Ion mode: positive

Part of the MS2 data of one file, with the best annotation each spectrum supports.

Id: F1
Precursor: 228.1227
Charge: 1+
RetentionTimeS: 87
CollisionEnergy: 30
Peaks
71.0856 0.086 = C5H11+ loss of C6H7NO4
83.0605 0.050
84.0444 0.536 = C4H6NO+ loss of C7H12O3
85.0284 0.016
85.0478 0.023
99.0804 0.070 = C6H11O+ loss of C5H7NO3
102.0549 0.232 = C4H8NO2+ loss of C7H10O2
104.0495 0.043 = C7H6N+ loss of C4H12O4
116.1070 0.029
117.1103 0.026
130.0498 1.000 = C5H8NO3+ loss of C6H10O
159.0917 0.022
182.0632 0.019
200.1276 0.035
210.1123 0.021
228.1237 0.099 = C11H18NO4+ (precursor)
Annotation: Ion formula C11H18NO4+; adduct and structure open. Class: Carboxylic acids and derivatives.

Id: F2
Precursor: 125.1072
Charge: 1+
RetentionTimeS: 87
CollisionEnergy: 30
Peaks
70.0651 0.008 = C4H8N+ loss of C3H5N
79.0179 0.009
82.0652 0.008 = C5H8N+ loss of C2H5N
83.0605 0.006 = C4H7N2+ loss of C3H6
84.0809 0.019 = C5H10N+ loss of C2H3N
89.0387 0.031
90.0465 0.009
96.0683 0.017
97.0761 0.034 = C5H9N2+ loss of C2H4
98.0600 0.007
98.9997 0.010
107.0604 0.016
108.0444 0.006
110.0838 0.007
125.1072 1.000 = C7H13N2+ (precursor)
Annotation: Ion formula C7H13N2+; adduct and structure open. May be an in-source fragment.

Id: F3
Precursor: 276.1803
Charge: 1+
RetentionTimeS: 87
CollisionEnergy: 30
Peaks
57.0700 0.033
60.0808 0.097 = C3H10N+
85.0284 1.000 = C4H5O2+ loss of C9H21NO3
87.0805 0.013
103.0390 0.020
116.0706 0.012
137.0596 0.033
144.1017 0.050 = C7H14NO2+ loss of C6H12O3
161.0444 0.026
217.1067 0.039
226.8520 0.037
276.1803 0.999 = C13H26NO5+ (precursor)
Annotation: Lipid: CAR 6:0;O (C13H25NO5, [M+H]+).

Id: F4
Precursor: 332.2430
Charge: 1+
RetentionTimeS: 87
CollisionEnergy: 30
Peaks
60.0808 0.084 = C3H10N+
69.0699 0.036
85.0285 0.932 = C4H5O2+
86.0318 0.021
91.0543 0.025
93.0699 0.015
97.0648 0.018
97.1012 0.019
103.0389 0.018
107.0855 0.018
125.0959 0.022
135.1168 0.062 = C10H15+ loss of C7H19NO5
144.1018 0.033
145.0496 0.027
153.1273 0.081 = C10H17O+ loss of C7H17NO4
171.1015 0.021
171.1378 0.027
189.1121 0.020
226.8491 0.022
226.8538 0.018
255.1592 0.089 = C14H23O4+ loss of C3H11NO
332.2431 1.000 = C17H34NO5+ (precursor)
Annotation: CAR 10:0;O, C17H33NO5, [M+H]+; acylcarnitine by its class-specific fragments. Only the carbons, unsaturation and extra oxygens of the chain are known.

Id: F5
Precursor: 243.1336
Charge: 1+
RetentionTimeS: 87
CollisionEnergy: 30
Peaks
69.0699 0.185 = C5H9+ loss of C6H10N2O4
83.0604 0.063 = C4H7N2+ loss of C7H12O4
84.0445 0.323 = C4H6NO+ loss of C7H13NO3
85.0285 0.051 = C4H5O2+ loss of C7H14N2O2
86.0965 0.015
97.0648 0.077 = C6H9O+ loss of C5H10N2O3
100.0757 0.056 = C5H10NO+ loss of C6H9NO3
101.0709 0.086 = C4H9N2O+ loss of C7H10O3
114.0913 0.123 = C6H12NO+ loss of C5H7NO3
129.0658 0.164 = C5H9N2O2+ loss of C6H10O2
130.0498 1.000 = C5H8NO3+ loss of C6H11NO
147.0764 0.221 = C5H11N2O3+ loss of C6H8O
180.1019 0.014
197.1284 0.037
198.1123 0.018
225.1233 0.035
226.1073 0.151 = C11H16NO4+ loss of NH3
226.8460 0.026
226.8492 0.023
226.8526 0.028
226.8552 0.014
243.1338 0.664 = C11H19N2O4+ (precursor)
Annotation: C11H19N2O4+; most likely C11H18N2O4 as [M+H]+. No structure assigned. Class: Carboxylic acids and derivatives.

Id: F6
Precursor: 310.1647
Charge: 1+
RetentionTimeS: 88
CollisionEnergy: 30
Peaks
60.0808 0.059 = C3H10N+
79.0543 0.033
81.0699 0.036
85.0285 1.000 = C4H5O2+
93.0699 0.043 = C7H9+
105.0699 0.015
107.0854 0.020
121.0648 0.023
121.1011 0.074 = C9H13+ loss of C7H11NO5
131.0858 0.012
144.1019 0.028
149.0597 0.058 = C9H9O2+ loss of C7H15NO3
149.0961 0.025
157.0494 0.021
167.1064 0.022
226.8499 0.023
251.0914 0.018
251.1278 0.048 = C14H19O4+ loss of C2H5NO
310.1660 0.280 = C16H24NO5+ (precursor)
Annotation: Ion formula C16H24NO5+; adduct and structure open.

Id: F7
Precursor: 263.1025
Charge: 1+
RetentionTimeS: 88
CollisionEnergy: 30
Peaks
94.0652 0.011
100.0757 0.017
100.1121 0.067
130.0651 0.215 = C9H8N+ loss of C4H7NO4
132.0444 0.066 = C8H6NO+ loss of C5H9NO3
157.0760 1.000 = C10H9N2+ loss of C3H6O4
158.0600 0.293 = C10H8NO+ loss of C3H7NO3
162.0914 0.011
164.0741 0.020
174.0914 0.024
175.0865 0.658 = C10H11N2O+ loss of C3H4O3
199.0867 0.034
203.0814 0.282 = C11H11N2O2+ loss of C2H4O2
204.0656 0.013
216.1018 0.015
217.0970 0.113 = C12H13N2O2+ loss of CH2O2
221.0919 0.300 = C11H13N2O3+ loss of C2H2O
226.8414 0.011
226.8492 0.021
245.0920 0.229 = C13H13N2O3+ loss of H2O
263.1027 0.365 = C13H15N2O4+ (precursor)
Annotation: C13H15N2O4+; most likely C13H14N2O4 as [M+H]+. No structure assigned. Class: Indoles and derivatives.
Candidates for C13H14N2O4 [M+H]+, with the chance of each: CC(=O)N1C(C(=O)O)CC2(O)c3ccccc3NC12: 0.40 | 2-acetamido-3-(2-oxo-1,3-dihydroindol-3-yl)propanoic acid, CC(=O)NC(CC1C(=O)Nc2ccccc21)C(=O)O: 0.16 | none of these: 0.44

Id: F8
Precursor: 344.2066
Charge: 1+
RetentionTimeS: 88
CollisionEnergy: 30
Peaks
60.0808 0.091 = C3H10N+
67.0543 0.028 = C5H7+
81.0700 0.065 = C6H9+
85.0285 0.579 = C4H5O2+
89.0598 0.054 = C4H9O2+
91.0543 0.034 = C7H7+
93.0700 0.022
95.0856 0.177 = C7H11+
109.1011 0.029 = C8H13+
119.0855 0.161 = C9H11+
123.1168 0.056 = C9H15+
133.0859 0.030 = C6H13O3+
137.0960 0.127 = C9H13O+
144.1018 0.047 = C7H14NO2+
147.0804 0.093 = C10H11O+ loss of C7H19NO5
165.0910 0.121 = C10H13O2+ loss of C7H17NO4
226.8416 0.022
239.1277 0.089 = C13H19O4+ loss of C4H11NO2
267.1226 0.033 = C14H19O5+ loss of C3H11NO
285.1331 0.026 = C14H21O6+ loss of C3H9N
327.2014 0.076
344.2072 1.000 = C17H30NO6+ (precursor)
Annotation: CAR 10:2;O2, C17H29NO6, [M+H]+; acylcarnitine by its class-specific fragments. Only the carbons, unsaturation and extra oxygens of the chain are known.

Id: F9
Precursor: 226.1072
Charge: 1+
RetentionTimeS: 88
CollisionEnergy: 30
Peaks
55.0179 0.028
67.0543 0.021
69.0699 0.200 = C5H9+ loss of C6H7NO4
70.0653 0.024
81.0336 0.039
84.0445 0.397 = C4H6NO+ loss of C7H10O3
97.0648 0.137 = C6H9O+ loss of C5H7NO3
102.0550 0.089 = C4H8NO2+ loss of C7H8O2
114.0913 0.019
127.0123 0.247
130.0498 1.000 = C5H8NO3+ loss of C6H8O
151.0390 0.066 = C8H7O3+ loss of C3H9NO
165.0280 0.034
180.1018 0.027
181.0592 0.137
191.0435 0.019
198.1124 0.041 = C10H16NO3+ loss of CO
208.0700 0.021
208.0966 0.031
208.1080 0.041
209.0540 0.256
226.1073 0.498 = C11H16NO4+ (precursor)
Annotation: Ion formula C11H16NO4+; adduct and structure open. Class: Carboxylic acids and derivatives.

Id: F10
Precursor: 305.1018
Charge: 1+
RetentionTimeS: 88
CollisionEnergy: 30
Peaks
60.0808 0.072
85.0285 1.000 = C4H5O2+
86.0318 0.353
103.0389 0.046 = C4H7O3+
119.0490 0.042 = C8H7O+ loss of C8H10O5
129.0658 0.043
130.0499 0.069
130.0649 0.264
131.0683 0.329
137.0596 0.622 = C8H9O2+ loss of C8H8O4
139.0389 0.856 = C7H7O3+ loss of C9H10O3
145.0496 0.036
147.0440 0.136 = C9H7O2+ loss of C7H10O4
147.0762 0.050
159.0634 0.037
175.0755 0.030
179.0702 0.098 = C10H11O3+ loss of C6H6O3
180.1017 0.082
204.0583 0.030
221.0808 0.049 = C12H13O4+ loss of C4H4O2
226.8460 0.065
305.1024 0.245 = C16H17O6+ (precursor)
Annotation: C16H17O6+; most likely C16H16O6 as [M+H]+. No structure assigned.
Candidates for C16H16O6 [M+H]+, with the chance of each: Symplocosidin, COc1cc(C2Oc3cc(O)cc(O)c3CC2O)ccc1O: 0.28 | Meciadanol, COC1Cc2c(O)cc(O)cc2OC1c1ccc(O)c(O)c1: 0.20 | Cc1c(O)cc(C2Oc3cc(O)cc(O)c3CC2O)cc1O: 0.08 | 4'-O-Methylcatechin, COc1ccc(C2Oc3cc(O)cc(O)c3CC2O)cc1O: 0.06 | Cc1cc(C2Oc3cc(O)cc(O)c3CC2O)cc(O)c1O: 0.03 | none of these: 0.35

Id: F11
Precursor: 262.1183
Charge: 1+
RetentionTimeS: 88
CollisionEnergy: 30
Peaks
56.0495 0.082 = C3H6N+
83.0605 0.164 = C4H7N2+ loss of C9H9NO3
85.0761 0.019
94.0651 0.016
99.0553 0.053 = C4H7N2O+ loss of C9H9NO2
104.0495 0.064 = C7H6N+ loss of C6H10N2O3
110.0600 0.016
120.0443 0.196 = C7H6NO+ loss of C6H10N2O2
127.0501 0.022 = C5H7N2O2+ loss of C8H9NO
159.0916 0.018
175.0866 0.029 = C10H11N2O+ loss of C3H5NO2
187.0864 0.015
202.0974 0.021 = C11H12N3O+ loss of C2H4O2
203.0815 0.021 = C11H11N2O2+ loss of C2H5NO
204.1130 0.167 = C11H14N3O+ loss of C2H2O2
214.0974 0.471 = C12H12N3O+ loss of CH4O2
220.1079 0.149 = C11H14N3O2+ loss of C2H2O
226.8426 0.021
226.8503 0.031
226.8563 0.028
244.1080 0.365 = C13H14N3O2+ loss of H2O
262.1185 1.000 = C13H16N3O3+ (precursor)
Annotation: C13H16N3O3+; most likely C13H15N3O3 as [M+H]+. No structure assigned. Class: Azoles.
Candidates for C13H15N3O3 [M+H]+, with the chance of each: CC(=O)Nc1c(C)n(C)n(-c2cccc(O)c2)c1=O (in silico): 0.12 | CC(=O)Nc1c(C)n(C)n(-c2ccccc2O)c1=O (in silico): 0.05 | none of these: 0.83

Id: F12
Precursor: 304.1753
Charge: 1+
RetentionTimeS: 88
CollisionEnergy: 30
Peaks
60.0808 0.078 = C3H10N+
83.0857 0.026
84.0445 0.034
85.0285 1.000 = C4H5O2+
97.1012 0.037
103.0390 0.045 = C4H7O3+
125.0960 0.044 = C8H13O+ loss of C6H13NO5
129.0658 0.066
130.0500 0.104 = C5H8NO3+ loss of C9H18O3
130.0651 0.662 = C9H8N+ loss of C5H18O6
144.1020 0.042 = C7H14NO2+ loss of C7H12O4
145.0495 0.067 = C6H9O4+ loss of C8H17NO2
147.0764 0.101
158.0600 0.072 = C10H8NO+ loss of C4H18O5
175.0865 0.027
226.8498 0.020
227.1278 0.025
241.0972 0.022
245.1381 0.028
286.1190 0.024
287.1025 0.032
304.1788 0.122 = C14H26NO6+ (precursor)
Annotation: Level 3: CAR 7:1;O2 | C14H25NO6 | [M+H]+.

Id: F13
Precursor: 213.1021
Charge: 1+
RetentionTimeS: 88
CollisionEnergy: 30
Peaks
85.0285 0.042
170.0791 0.034
170.0845 0.021 = C11H10N2+•
185.1033 0.077
198.0787 0.145 = C12H10N2O+•
213.1020 1.000 = C13H13N2O+ (precursor)
Annotation: C13H13N2O+; most likely C13H12N2O as [M+H]+. No structure assigned.
Candidates for C13H12N2O [M+H]+, with the chance of each: Harmine, COc1ccc2c(c1)[nH]c1c(C)nccc12: 0.30 | 6-Methoxyharman, COc1ccc2[nH]c3c(C)nccc3c2c1: 0.07 | none of these: 0.63

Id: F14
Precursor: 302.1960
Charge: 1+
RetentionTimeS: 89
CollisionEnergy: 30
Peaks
57.0699 0.018
60.0808 0.077 = C3H10N+
71.0856 0.073 = C5H11+
81.0699 0.324 = C6H9+
85.0285 0.896 = C4H5O2+
85.0648 0.028
95.0855 0.036
99.0804 0.477 = C6H11O+
113.0960 0.042 = C7H13O+ loss of C8H15NO4
123.0803 0.013
141.0909 0.087 = C8H13O2+ loss of C7H15NO3
144.1018 0.039 = C7H14NO2+ loss of C8H14O3
145.0495 0.020
146.0600 0.027
159.1015 0.018
226.8461 0.025
226.8493 0.039
226.8527 0.036
243.1225 0.053 = C12H19O5+ loss of C3H9N
243.1592 0.098 = C13H23O4+ loss of C2H5NO
285.1151 0.015
302.1965 1.000 = C15H28NO5+ (precursor)
Annotation: Fragments are those of a acylcarnitine. Mass fits CAR 8:1;O, C15H27NO5, as [M+H]+. The places of the oxygens and of any double bond are not determined.

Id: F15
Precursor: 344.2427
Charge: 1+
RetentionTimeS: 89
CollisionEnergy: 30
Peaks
60.0808 0.091 = C3H10N+
67.0543 0.043 = C5H7+
81.0699 0.128 = C6H9+
85.0284 0.786 = C4H5O2+
89.0597 0.056
95.0855 0.088 = C7H11+
119.0854 0.062 = C9H11+
121.1011 0.021
123.1167 0.123 = C9H15+
133.0859 0.027
137.0960 0.057 = C9H13O+
141.1273 0.057 = C9H17O+
144.1019 0.038 = C7H14NO2+
147.0804 0.026
147.1167 0.038 = C11H15+ loss of C7H19NO5
155.1430 0.034 = C10H19O+ loss of C8H15NO4
165.0909 0.044 = C10H13O2+ loss of C8H21NO3
165.1273 0.030
239.1278 0.039
267.1589 0.037 = C15H23O4+ loss of C3H11NO
327.2011 0.088
344.2432 1.000 = C18H34NO5+ (precursor)
Annotation: Fragments are those of a acylcarnitine. Mass fits CAR 11:1;O, C18H33NO5, as [M+H]+. Only the carbons, unsaturation and extra oxygens of the chain are known.

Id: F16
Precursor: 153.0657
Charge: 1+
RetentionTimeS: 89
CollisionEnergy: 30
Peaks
108.0444 0.009 = C6H6NO+ loss of CH3NO
109.0761 0.010 = C6H9N2+ loss of CO2
110.0600 0.033 = C6H8NO+ loss of HNCO
122.0236 0.010 = C6H4NO2+ loss of CH5N
125.0709 0.007 = C6H9N2O+ loss of CO
126.0549 0.029 = C6H8NO2+ loss of HCN
135.0553 0.007 = C7H7N2O+ loss of H2O
136.0393 0.016 = C7H6NO2+ loss of NH3
153.0658 1.000 = C7H9N2O2+ (precursor)
Annotation: Ion formula C7H9N2O2+; adduct and structure open. Class: Pyridines and derivatives.

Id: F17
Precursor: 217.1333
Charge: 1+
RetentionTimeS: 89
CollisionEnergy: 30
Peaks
100.0757 0.022
119.0855 0.011
141.0655 0.010
157.0887 0.019
157.1012 0.011
159.0680 0.012
169.0885 0.018
171.1167 0.014
172.0755 0.013
173.0835 0.085
174.0546 0.031
174.0913 0.135 = C11H12NO+ loss of C2H5N
185.0835 0.037
188.1069 1.000 = C12H14NO+ loss of CH3N
189.1109 0.020
198.0914 0.019
199.0865 0.027
200.0947 0.065
200.1069 0.498 = C13H14NO+ loss of NH3
217.1336 0.172 = C13H17N2O+ (precursor)
Annotation: Ion formula C13H17N2O+; adduct and structure open.

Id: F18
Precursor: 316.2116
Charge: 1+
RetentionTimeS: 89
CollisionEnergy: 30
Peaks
60.0809 0.073 = C3H10N+
67.0543 0.022 = C5H7+
71.0492 0.018 = C4H7O+
81.0699 0.026 = C6H9+
85.0285 0.405 = C4H5O2+
95.0856 0.228 = C7H11+
99.0805 0.027 = C6H11O+
109.1012 0.198 = C8H13+
113.0960 0.168 = C7H13O+
125.0231 0.025 = C6H5O3+ loss of C10H25NO2
127.1117 0.194 = C8H15O+ loss of C8H15NO4
137.0597 0.025 = C8H9O2+ loss of C8H21NO3
137.0960 0.022 = C9H13O+ loss of C7H17NO4
144.1019 0.036 = C7H14NO2+ loss of C9H16O3
155.0702 0.015
155.1066 0.172 = C9H15O2+ loss of C7H15NO3
157.0495 0.033 = C7H9O4+ loss of C9H21NO
173.1170 0.016
209.0443 0.043
226.8489 0.024
257.1383 0.051 = C13H21O5+ loss of C3H9N
316.2119 1.000 = C16H30NO5+ (precursor)
Annotation: CAR 9:1;O, C16H29NO5, [M+H]+; acylcarnitine by its class-specific fragments. The places of the oxygens and of any double bond are not determined.

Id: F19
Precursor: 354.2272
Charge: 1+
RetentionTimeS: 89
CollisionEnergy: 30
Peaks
60.0809 0.072 = C3H10N+
67.0543 0.085 = C5H7+
79.0543 0.025 = C6H7+
81.0699 0.084 = C6H9+
85.0285 0.225 = C4H5O2+
91.0542 0.050 = C7H7+
93.0699 0.025 = C7H9+
95.0492 0.042 = C6H7O+
95.0856 0.036 = C7H11+
105.0698 0.061 = C8H9+
107.0855 0.059 = C8H11+
109.0646 0.019 = C7H9O+
109.1011 0.026 = C8H13+
123.1168 0.042 = C9H15+
133.1011 0.126 = C10H13+
144.1018 0.035 = C7H14NO2+
147.1168 0.018 = C11H15+
151.0753 0.029 = C9H11O2+
151.1117 0.085 = C10H15O+
193.1223 0.021 = C12H17O2+ loss of C7H15NO3
226.8535 0.031
354.2274 1.000 = C19H32NO5+ (precursor)
Annotation: CAR 12:3;O, C19H31NO5, [M+H]+; acylcarnitine by its class-specific fragments.

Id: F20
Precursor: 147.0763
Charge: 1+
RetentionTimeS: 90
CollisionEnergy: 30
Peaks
55.0543 0.017
83.0492 0.046
83.0686 0.010
84.0445 0.867 = C4H6NO+ loss of CH5NO2
85.0285 0.010
86.0601 0.068 = C4H8NO+ loss of CH3NO2
87.0635 0.126
89.0598 0.011
91.0543 0.255
101.0710 0.081 = C4H9N2O+ loss of CH2O2
101.0791 0.015
102.0550 0.033
103.0542 0.042
105.0699 0.085
107.0490 0.010
117.0697 0.011
119.0490 0.427
119.0855 0.089
123.9642 0.043
129.0696 0.017
130.0498 1.000 = C5H8NO3+ loss of NH3
147.0763 0.254 = C5H11N2O3+ (precursor)
Annotation: C5H10N2O3, seen as [M+H]+; assigned to Glutamine, NC(=O)CCC(N)C(=O)O. Class: Carboxylic acids and derivatives.
Candidates for C5H10N2O3 [M+H]+, with the chance of each: Glutamine, NC(=O)CCC(N)C(=O)O: 0.91 | none of these: 0.09

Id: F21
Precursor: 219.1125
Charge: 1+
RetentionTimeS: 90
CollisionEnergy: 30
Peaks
83.0605 0.108 = C4H7N2+ loss of C8H8O2
84.0445 0.691 = C4H6NO+ loss of C8H9NO
85.0285 0.154 = C4H5O2+ loss of C8H10N2
86.0319 0.103
91.0543 0.433 = C7H7+ loss of C5H8N2O2
101.0710 0.082 = C4H9N2O+ loss of C8H6O
105.0700 0.026
131.0856 0.034
136.0757 1.000 = C8H10NO+ loss of C4H5NO
145.1013 0.031
158.0966 0.029
159.1169 0.074
160.0757 0.198 = C10H10NO+ loss of C2H5NO
173.0794 0.046
173.1322 0.029
174.0914 0.028
175.1229 0.058 = C11H15N2+ loss of CO2
190.1134 0.030
201.1282 0.035
201.1640 0.032
202.0861 0.039
219.1126 0.271 = C12H15N2O2+ (precursor)
Annotation: Ion formula C12H15N2O2+; adduct and structure open. May be an in-source fragment.

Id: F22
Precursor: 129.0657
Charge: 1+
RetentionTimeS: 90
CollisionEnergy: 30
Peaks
43.0178 0.021 = C2H3O+ loss of C3H6N2O
44.0495 0.043 = C2H6N+ loss of C3H3NO2
55.0543 0.053
56.0495 0.011 = C3H6N+ loss of C2H3NO2
57.0448 0.010
58.0652 0.012
69.0335 0.134
70.0652 0.010
72.0445 0.025 = C3H6NO+ loss of C2H3NO
83.0605 1.000 = C4H7N2+ loss of CH2O2
83.0856 0.010
84.0445 0.166 = C4H6NO+ loss of CH3NO
84.0808 0.032
86.0601 0.017
86.0965 0.010
87.0441 0.010
87.0635 0.014
97.0760 0.017
101.0709 0.148 = C4H9N2O+ loss of CO
111.0440 0.120
111.0551 0.018 = C5H7N2O+ loss of H2O
129.0658 0.966 = C5H9N2O2+ (precursor)
Annotation: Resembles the [M+H]+ spectrum of Hymexazol (Cc1cc(=O)[nH]o1, m/z 100.0393); the precursor differs by +CH3N. So [M+H]+ of C5H8N2O2. The formula is firmer than the structure.

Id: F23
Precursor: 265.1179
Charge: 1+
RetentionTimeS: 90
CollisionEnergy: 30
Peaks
83.0604 0.037 = C4H7N2+ loss of C9H10O4
84.0444 0.266 = C4H6NO+ loss of C9H11NO3
91.0543 0.158 = C7H7+ benzyl/tropylium
101.0709 0.039 = C4H9N2O+ loss of C9H8O3
102.0550 0.012 = C4H8NO2+ loss of C9H9NO2
129.0658 0.123 = C5H9N2O2+ loss of C8H8O2
130.0498 1.000 = C5H8NO3+ loss of C8H9NO
136.0756 0.124 = C8H10NO+ loss of C5H7NO3
147.0763 0.104 = C5H11N2O3+ loss of C8H6O
151.0753 0.036
219.1125 0.016 = C12H15N2O2+ loss of CH2O2
226.8432 0.012
226.8496 0.018
226.8540 0.012
247.1077 0.044 = C13H15N2O3+ loss of H2O
248.0916 0.070 = C13H14NO4+ loss of NH3
265.1181 0.199 = C13H17N2O4+ (precursor)
Annotation: Neutral formula C13H16N2O4 ([M+H]+); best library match Phenylacetylglutamine, SMILES NC(=O)CCC(NC(=O)Cc1ccccc1)C(=O)O. A positional isomer or stereoisomer could give the same spectrum. Belongs to Organic acids and derivatives / Carboxylic acids and derivatives.

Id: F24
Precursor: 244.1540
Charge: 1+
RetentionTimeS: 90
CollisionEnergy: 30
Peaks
60.0808 0.034
83.0492 0.109 = C5H7O+ loss of C7H15NO3
83.0604 0.024
85.0285 1.000 = C4H5O2+ loss of C8H17NO2
101.0597 0.036
120.0443 0.038
130.0498 0.015
131.0532 0.010
144.1019 0.020
175.0865 0.026
185.0808 0.212 = C9H13O4+ loss of C3H9N
226.8458 0.030
226.8556 0.016
244.1541 0.541 = C12H22NO4+ (precursor)
Annotation: Ion formula C12H22NO4+; adduct and structure open. Class: Fatty Acyls.

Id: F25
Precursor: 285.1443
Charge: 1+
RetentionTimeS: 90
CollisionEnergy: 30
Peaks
69.0699 0.052 = C5H9+
82.0652 0.043 = C5H8N+
84.0445 0.093 = C4H6NO+
84.0808 0.292 = C5H10N+
85.0285 0.131 = C4H5O2+
86.0319 0.029
126.0913 0.032
128.0705 0.160 = C6H10NO2+ loss of C7H11NO3
129.0658 0.061 = C5H9N2O2+ loss of C8H12O3
130.0498 0.237 = C5H8NO3+ loss of C8H13NO2
130.0862 0.084 = C6H12NO2+ loss of C7H9NO3
138.0913 0.046 = C8H12NO+ loss of C5H9NO4
139.1116 0.046 = C9H15O+ loss of C4H6N2O4
147.0763 0.086 = C5H11N2O3+ loss of C8H10O2
180.1018 1.000 = C10H14NO2+ loss of C3H7NO3
225.1232 0.195 = C11H17N2O3+ loss of C2H4O2
226.8491 0.039
240.2319 0.072
243.1339 0.045 = C11H19N2O4+ loss of C2H2O
267.1341 0.070 = C13H19N2O4+ loss of H2O
268.1539 0.025
285.1447 0.625 = C13H21N2O5+ (precursor)
Annotation: Ion formula C13H21N2O5+; adduct and structure open. Class: Carboxylic acids and derivatives.
